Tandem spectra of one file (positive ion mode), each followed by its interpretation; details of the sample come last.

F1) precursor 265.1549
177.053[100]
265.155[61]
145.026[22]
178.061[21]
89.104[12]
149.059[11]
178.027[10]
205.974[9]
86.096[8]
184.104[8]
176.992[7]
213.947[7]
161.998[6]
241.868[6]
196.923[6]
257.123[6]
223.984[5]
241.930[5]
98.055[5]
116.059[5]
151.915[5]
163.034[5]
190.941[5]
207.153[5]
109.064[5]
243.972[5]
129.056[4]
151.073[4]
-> Ion C14H21N2O3+, likely [M+H]+ of C14H20N2O3; structure open. Class: Cinnamic acids and derivatives. Retention 1.8 min.
Fragment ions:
265.155 = C14H21N2O3+ (precursor)
177.053 = C10H9O3+ (loss of C4H12N2)
149.059 = C9H9O2+
109.064 = C7H9O+
86.096 = C5H12N+
Chance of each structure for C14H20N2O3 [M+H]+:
Feruloylputrescine, COc1cc(C=CC(=O)NCCCCN)ccc1O (0.21)
COc1ccc(C=CC(=O)NCCCCN)cc1O (0.06)
something else (0.73)

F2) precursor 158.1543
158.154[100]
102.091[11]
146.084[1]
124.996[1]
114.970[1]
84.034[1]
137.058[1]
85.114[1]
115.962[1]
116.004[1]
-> Ion C9H20NO+, likely [M+H]+ of C9H19NO; structure open. Retention 4.2 min.
Fragment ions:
158.154 = C9H20NO+ (precursor)
102.091 = C5H12NO+ (loss of C4H8)

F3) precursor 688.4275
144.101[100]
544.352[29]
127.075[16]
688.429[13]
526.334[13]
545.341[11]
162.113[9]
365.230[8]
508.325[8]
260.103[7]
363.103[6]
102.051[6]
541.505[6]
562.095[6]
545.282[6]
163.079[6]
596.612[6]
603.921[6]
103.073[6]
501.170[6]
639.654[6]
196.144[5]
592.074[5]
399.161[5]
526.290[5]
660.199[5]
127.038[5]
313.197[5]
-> The ion is C35H62NO12+. Class: Organooxygen compounds. Retention 3.7 min.
Fragment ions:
688.429 = C35H62NO12+ (precursor)
544.352 = C28H50NO9+
526.290 = C23H44NO12+
508.325 = C28H46NO7+
365.230 = C21H33O5+
313.197 = C24H25+
162.113 = C7H16NO3+
144.101 = C7H14NO2+
127.075 = C7H11O2+
127.038 = C6H7O3+

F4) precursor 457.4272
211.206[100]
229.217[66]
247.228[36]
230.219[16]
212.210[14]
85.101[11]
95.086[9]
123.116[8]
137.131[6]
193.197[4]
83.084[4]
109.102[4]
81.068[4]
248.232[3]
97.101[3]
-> The ion is C28H57O4+. Retention 6.8 min.
Fragment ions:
247.228 = C14H31O3+
229.217 = C14H29O2+
211.206 = C14H27O+
193.197 = C14H25+
95.086 = C7H11+
85.101 = C6H13+

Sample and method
Organism or sample type: Homo sapiens
Acquired on: impact
Run details: time: day 2; material: feces; method: C18 reverse phase, ESI positive, Maxis Impact HD; clinical group: healthy; extract: ethanol-water (9:1)
Dataset: Malawi Legume Study
Accession: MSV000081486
